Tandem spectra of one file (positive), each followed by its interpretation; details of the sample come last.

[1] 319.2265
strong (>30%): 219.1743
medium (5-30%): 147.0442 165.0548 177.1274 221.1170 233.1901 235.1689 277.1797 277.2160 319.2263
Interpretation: Composition C20H31O3+; not identified further. It comes off at 11.6 min.
Fragment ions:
  319.2263: precursor
  277.2160: C18H29O2+ (loss of C2H2O)
  277.1797: C17H25O3+ (loss of C3H6)
  235.1689: C15H23O2+ (loss of C5H8O)
  233.1901: C16H25O+ (loss of C4H6O2)
  221.1170: C13H17O3+ (loss of C7H14)
  219.1743: C15H23O+ (loss of C5H8O2)
  177.1274: C12H17O+ (loss of C8H14O2)
  165.0548: C9H9O3+ (loss of C11H22)
  147.0442: C9H7O2+ (loss of C11H24O)

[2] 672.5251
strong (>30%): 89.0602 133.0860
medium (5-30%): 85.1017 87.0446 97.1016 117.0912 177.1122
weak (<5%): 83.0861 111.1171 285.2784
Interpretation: C34H74NO11+; most likely C34H70O11 as [M+NH4]+. No structure assigned. Likely class: Organooxygen compounds. It comes off at 11.2 min.
Fragment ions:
  177.1122: C8H17O4+
  133.0860: C6H13O3+
  117.0912: C6H13O2+
  97.1016: C7H13+
  89.0602: C4H9O2+
  87.0446: C4H7O2+
  85.1017: C6H13+
Possible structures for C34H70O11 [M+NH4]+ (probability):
  CCCCCCCCCCCCCCOCCOCCOCCOCCOCCOCCOCCOCCOCCOCCO 50%
  other 50%

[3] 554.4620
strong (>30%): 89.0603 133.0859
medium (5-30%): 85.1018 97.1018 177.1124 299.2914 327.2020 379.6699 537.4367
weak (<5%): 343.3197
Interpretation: C29H64NO8+; most likely C29H60O8 as [M+NH4]+. No structure assigned. It comes off at 11.5 min.
Fragment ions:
  537.4367: C29H61O8+ (loss of NH3)
  327.2020: C14H31O8+
  97.1018: C7H13+
  85.1018: C6H13+
Possible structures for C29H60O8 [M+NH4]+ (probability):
  CCCCCCCCCCCCCCCOCCOCCOCCOCCOCCOCCOCCO 48%
  other 52%

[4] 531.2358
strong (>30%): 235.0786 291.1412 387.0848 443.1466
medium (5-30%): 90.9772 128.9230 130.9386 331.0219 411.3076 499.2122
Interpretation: No annotation. It comes off at 11.5 min.

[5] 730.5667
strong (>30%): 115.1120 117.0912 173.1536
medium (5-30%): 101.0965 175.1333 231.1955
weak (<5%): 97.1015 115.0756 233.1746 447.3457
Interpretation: C37H80NO12+; most likely C37H76O12 as [M+NH4]+. No structure assigned. It comes off at 11.1 min.
Fragment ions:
  231.1955: C13H27O3+
  175.1333: C9H19O3+
  173.1536: C10H21O2+
  117.0912: C6H13O2+
  115.1120: C7H15O+
  115.0756: C6H11O2+
  101.0965: C6H13O+
  97.1015: C7H13+
Possible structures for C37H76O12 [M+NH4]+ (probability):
  CCCCOCC(C)OCC(C)OCC(C)OCC(C)OCC(C)OCC(C)OCC(C)OCC(C)OCC(C)OCC(C)OCC(C)O 38%
  CCCCOC(C)COC(C)COC(C)COC(C)COC(C)COC(C)COC(C)COC(C)COC(C)COC(C)COC(C)CO 13%
  CCCCOCCCOCCCOCCCOCCCOCCCOCCCOCCCOCCCOCCCOCCCOCCCO 3%
  other 46%

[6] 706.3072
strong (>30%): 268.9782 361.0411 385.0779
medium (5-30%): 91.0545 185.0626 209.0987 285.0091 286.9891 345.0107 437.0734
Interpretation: No annotation. It comes off at 11.5 min.

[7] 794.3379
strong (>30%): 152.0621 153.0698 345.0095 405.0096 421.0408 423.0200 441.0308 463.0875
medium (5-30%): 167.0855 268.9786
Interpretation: No annotation. It comes off at 11.1 min.

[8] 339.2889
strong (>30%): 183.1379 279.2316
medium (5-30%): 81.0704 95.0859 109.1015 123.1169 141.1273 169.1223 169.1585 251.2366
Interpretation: Best ion formula, uncertain: C21H39O3+. It comes off at 11.3 min.
Fragment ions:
  279.2316: C18H31O2+ (loss of C3H8O)
  251.2366: C17H31O+ (loss of C4H8O2)
  183.1379: C11H19O2+ (loss of C10H20O)
  169.1585: C11H21O+ (loss of C10H18O2)
  169.1223: C10H17O2+ (loss of C11H22O)
  141.1273: C9H17O+ (loss of C12H22O2)
  123.1169: C9H15+
  109.1015: C8H13+
  95.0859: C7H11+
  81.0704: C6H9+

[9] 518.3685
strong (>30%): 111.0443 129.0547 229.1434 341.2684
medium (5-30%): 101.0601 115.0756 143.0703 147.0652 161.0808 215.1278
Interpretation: C27H52NO8+; most likely C27H48O8 as [M+NH4]+. No structure assigned. It comes off at 11.1 min.
Fragment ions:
  341.2684: C20H37O4+ (loss of C7H15NO4)
  229.1434: C12H21O4+
  215.1278: C11H19O4+
  161.0808: C7H13O4+
  147.0652: C6H11O4+
  143.0703: C7H11O3+
  129.0547: C6H9O3+
  115.0756: C6H11O2+
  111.0443: C6H7O2+
  101.0601: C5H9O2+

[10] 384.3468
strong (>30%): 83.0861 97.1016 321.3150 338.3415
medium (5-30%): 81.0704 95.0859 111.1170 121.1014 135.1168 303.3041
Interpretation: C23H46NO3+; most likely C23H45NO3 as [M+H]+. No structure assigned. It comes off at 11.5 min.
Fragment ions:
  338.3415: C22H44NO+ (loss of CH2O2)
  321.3150: C22H41O+ (loss of CH5NO2)
  303.3041: C22H39+ (loss of CH7NO3)
  135.1168: C10H15+
  121.1014: C9H13+
  111.1170: C8H15+
  97.1016: C7H13+
  95.0859: C7H11+
  83.0861: C6H11+
  81.0704: C6H9+
Possible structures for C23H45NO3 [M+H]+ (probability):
  23-amino-23-oxotricosanoic acid, NC(=O)CCCCCCCCCCCCCCCCCCCCCC(=O)O 14%
  other 86%

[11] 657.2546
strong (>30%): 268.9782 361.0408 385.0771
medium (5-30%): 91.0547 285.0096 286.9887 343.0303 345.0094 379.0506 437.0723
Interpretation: Formula only (level 4): ion C23H44ClF2N4O13+; adduct uncertain. It comes off at 11.2 min.
Fragment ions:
  385.0771: C8H19ClFN4O10+
  379.0506: C8H16ClN4O11+

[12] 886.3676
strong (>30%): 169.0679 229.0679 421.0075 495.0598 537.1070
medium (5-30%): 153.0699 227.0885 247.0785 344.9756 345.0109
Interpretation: No annotation. It comes off at 11.6 min.

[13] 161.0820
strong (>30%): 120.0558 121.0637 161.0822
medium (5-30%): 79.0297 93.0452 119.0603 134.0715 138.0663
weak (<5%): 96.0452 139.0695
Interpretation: Composition C8H9N4+; not identified further. It comes off at 11.3 min.
Fragment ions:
  161.0822: precursor
  134.0715: C7H8N3+ (loss of HCN)
  121.0637: C6H7N3+•
  120.0558: C6H6N3+ (loss of C2H3N)
  119.0603: C7H7N2+ (loss of CH2N2)
  93.0452: C5H5N2+ (loss of C3H4N2)
  79.0297: C4H3N2+ (loss of C4H6N2)

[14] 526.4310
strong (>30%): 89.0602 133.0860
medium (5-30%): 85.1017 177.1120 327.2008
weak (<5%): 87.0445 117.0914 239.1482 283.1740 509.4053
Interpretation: C27H60NO8+; most likely C27H56O8 as [M+NH4]+. No structure assigned. Likely class: Organooxygen compounds. It comes off at 11.0 min.
Fragment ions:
  509.4053: C27H57O8+ (loss of NH3)
  327.2008: C14H31O8+ (loss of C13H29N)
  87.0445: C4H7O2+
  85.1017: C6H13+
Possible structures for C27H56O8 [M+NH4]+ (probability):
  CCCCCCCCCCCCCOCCOCCOCCOCCOCCOCCOCCO 19%
  CCCCCCCCCCCC(C)OCCOCCOCCOCCOCCOCCOCCO (in silico) 10%
  other 71%

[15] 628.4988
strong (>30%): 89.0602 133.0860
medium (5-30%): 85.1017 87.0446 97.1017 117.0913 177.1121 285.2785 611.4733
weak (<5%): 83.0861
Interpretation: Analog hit: Polidocanol | CCCCCCCCCCCCOCCOCCOCCOCCOCCOCCOCCOCCOCCO | [M+NH4]+ | delta +28.0313 | +C2H4. That gives C32H66O10 ([M+NH4]+). Probably C2H4 more (chain two carbons longer, or two methyls); the site is not known. It comes off at 11.2 min.
Fragment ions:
  611.4733: C32H67O10+ (loss of NH3)
  285.2785: C18H37O2+
  177.1121: C8H17O4+
  133.0860: C6H13O3+
  117.0913: C6H13O2+
  97.1017: C7H13+
  89.0602: C4H9O2+
  87.0446: C4H7O2+
  85.1017: C6H13+
  83.0861: C6H11+

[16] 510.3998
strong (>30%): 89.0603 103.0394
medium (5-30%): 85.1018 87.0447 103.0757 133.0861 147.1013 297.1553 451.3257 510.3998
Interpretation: C26H56NO8+; most likely C26H52O8 as [M+NH4]+. No structure assigned. It comes off at 11.1 min.
Fragment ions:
  510.3998: precursor
  297.1553: C12H25O8+
  147.1013: C7H15O3+
  133.0861: C6H13O3+
  103.0757: C5H11O2+
  103.0394: C4H7O3+
  89.0603: C4H9O2+
  87.0447: C4H7O2+
  85.1018: C6H13+
Possible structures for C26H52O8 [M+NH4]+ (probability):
  CCCCCCCCCCCCCCOCCOCCOCCOCCOCCOCC(=O)O 13%
  other 87%

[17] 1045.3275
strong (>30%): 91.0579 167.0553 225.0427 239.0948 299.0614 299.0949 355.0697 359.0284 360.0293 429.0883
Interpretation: No annotation. It comes off at 12.5 min.

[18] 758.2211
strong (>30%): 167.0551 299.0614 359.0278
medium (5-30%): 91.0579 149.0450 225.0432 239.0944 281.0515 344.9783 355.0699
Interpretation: Not annotated. It comes off at 12.2 min.

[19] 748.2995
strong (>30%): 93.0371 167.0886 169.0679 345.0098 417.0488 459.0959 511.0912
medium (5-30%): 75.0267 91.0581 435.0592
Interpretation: Not annotated. It comes off at 11.4 min.

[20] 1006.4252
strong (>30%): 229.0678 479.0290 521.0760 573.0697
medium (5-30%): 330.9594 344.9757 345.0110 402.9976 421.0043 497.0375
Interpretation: No confident match or formula. It comes off at 11.9 min.

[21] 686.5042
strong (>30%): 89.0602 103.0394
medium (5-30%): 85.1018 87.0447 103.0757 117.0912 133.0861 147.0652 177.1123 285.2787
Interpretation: C34H72NO12+; most likely C34H68O12 as [M+NH4]+. No structure assigned. It comes off at 11.1 min.
Fragment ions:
  285.2787: C18H37O2+
  177.1123: C8H17O4+
  147.0652: C6H11O4+
  133.0861: C6H13O3+
  117.0912: C6H13O2+
  103.0757: C5H11O2+
  103.0394: C4H7O3+
  89.0602: C4H9O2+
  87.0447: C4H7O2+
  85.1018: C6H13+
Possible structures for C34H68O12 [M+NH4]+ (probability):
  CCCCCCCCCCCCCCOCCOCCOCCOCCOCCOCCOCCOCCOCCOCC(=O)O 11%
  CCCCCCCCCCOCCOCCOCCOCCOCCOCCOCCOCCOCCOCC(=O)OC(C)(C)C 7%
  CCCCCCCCCCCCCCOC(=O)COCCOCCOCCOCCOCCOCCOCCOCCOCCO (in silico) 5%
  other 77%

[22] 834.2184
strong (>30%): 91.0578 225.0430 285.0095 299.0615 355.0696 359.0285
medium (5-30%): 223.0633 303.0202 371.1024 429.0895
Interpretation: Not annotated. It comes off at 12.4 min.

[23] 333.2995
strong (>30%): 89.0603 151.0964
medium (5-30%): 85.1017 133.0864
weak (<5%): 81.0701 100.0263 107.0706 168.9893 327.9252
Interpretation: Composition C19H41O4+; not identified further. It comes off at 11.1 min.
Fragment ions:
  151.0964: C6H15O4+ (loss of C13H26)
  85.1017: C6H13+

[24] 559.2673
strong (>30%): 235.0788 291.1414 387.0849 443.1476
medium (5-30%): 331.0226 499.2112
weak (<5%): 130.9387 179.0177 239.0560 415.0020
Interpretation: Not annotated. It comes off at 11.8 min.

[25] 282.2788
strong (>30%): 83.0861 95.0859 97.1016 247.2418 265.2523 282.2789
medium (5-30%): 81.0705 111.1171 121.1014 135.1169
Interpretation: Composition C18H36NO+; not identified further. Possibly formed in the source. It comes off at 11.2 min.
Fragment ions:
  282.2789: precursor
  265.2523: C18H33O+ (loss of NH3)
  247.2418: C18H31+ (loss of H2O + NH3)
  135.1169: C10H15+ (loss of C8H21NO)
  121.1014: C9H13+ (loss of C9H23NO)
  111.1171: C8H15+ (loss of C10H21NO)
  97.1016: C7H13+ (loss of C11H23NO)
  95.0859: C7H11+ (loss of C11H25NO)
  83.0861: C6H11+ (loss of C12H25NO)
  81.0705: C6H9+

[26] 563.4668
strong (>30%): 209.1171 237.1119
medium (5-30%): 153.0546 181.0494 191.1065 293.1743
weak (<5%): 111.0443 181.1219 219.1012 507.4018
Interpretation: C35H63O5+; most likely C35H62O5 as [M+H]+. No structure assigned. It comes off at 11.5 min.
Fragment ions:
  293.1743: C17H25O4+
  237.1119: C13H17O4+
  219.1012: C13H15O3+
  209.1171: C12H17O3+
  191.1065: C12H15O2+
  181.1219: C11H17O2+
  181.0494: C9H9O4+
  153.0546: C8H9O3+
  111.0443: C6H7O2+

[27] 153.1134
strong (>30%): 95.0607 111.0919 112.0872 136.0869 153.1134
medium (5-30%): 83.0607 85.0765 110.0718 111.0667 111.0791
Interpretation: Composition C7H13N4+; not identified further. It comes off at 12.7 min.
Fragment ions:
  153.1134: precursor
  136.0869: C7H10N3+ (loss of NH3)
  112.0872: C5H10N3+ (loss of C2H3N)
  111.0919: C6H11N2+ (loss of CH2N2)
  111.0667: C4H7N4+ (loss of C3H6)
  110.0718: C5H8N3+ (loss of C2H5N)
  95.0607: C5H7N2+ (loss of C2H6N2)
  85.0765: C4H9N2+ (loss of C3H4N2)
  83.0607: C4H7N2+ (loss of C3H6N2)

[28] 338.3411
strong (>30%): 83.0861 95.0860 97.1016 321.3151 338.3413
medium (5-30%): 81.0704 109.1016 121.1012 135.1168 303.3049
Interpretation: Composition C22H44NO+; not identified further. It comes off at 11.5 min.
Fragment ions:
  338.3413: precursor
  321.3151: C22H41O+ (loss of NH3)
  303.3049: C22H39+ (loss of H2O + NH3)
  135.1168: C10H15+
  121.1012: C9H13+
  109.1016: C8H13+
  97.1016: C7H13+
  95.0860: C7H11+
  83.0861: C6H11+
  81.0704: C6H9+

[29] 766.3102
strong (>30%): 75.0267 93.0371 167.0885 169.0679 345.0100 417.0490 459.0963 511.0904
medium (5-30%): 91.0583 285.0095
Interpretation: Not annotated. It comes off at 11.4 min.

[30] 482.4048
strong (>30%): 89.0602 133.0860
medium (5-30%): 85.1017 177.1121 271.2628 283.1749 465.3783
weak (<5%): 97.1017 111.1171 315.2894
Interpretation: C25H56NO7+; most likely C25H52O7 as [M+NH4]+. No structure assigned. It comes off at 11.1 min.
Fragment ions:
  465.3783: C25H53O7+ (loss of NH3)
  283.1749: C12H27O7+ (loss of C13H29N)
  85.1017: C6H13+
Possible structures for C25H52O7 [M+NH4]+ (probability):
  CCCCCCCCCCCCCOCCOCCOCCOCCOCCOCCO 30%
  CC(C)CCCCCCCCCCOCCOCCOCCOCCOCCOCCO 9%
  other 61%

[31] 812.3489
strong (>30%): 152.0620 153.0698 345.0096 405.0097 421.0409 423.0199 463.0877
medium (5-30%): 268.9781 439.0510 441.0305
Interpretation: No confident match or formula. It comes off at 11.4 min.

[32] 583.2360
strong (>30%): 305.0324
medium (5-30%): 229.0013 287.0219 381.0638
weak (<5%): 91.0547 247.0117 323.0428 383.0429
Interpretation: No confident match or formula. It comes off at 11.0 min.

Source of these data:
Instrument: Q Exactive
Run type: blank
Method: C18 reverse phase, Q Exactive
Dataset: DOM samples from Aruba 2019
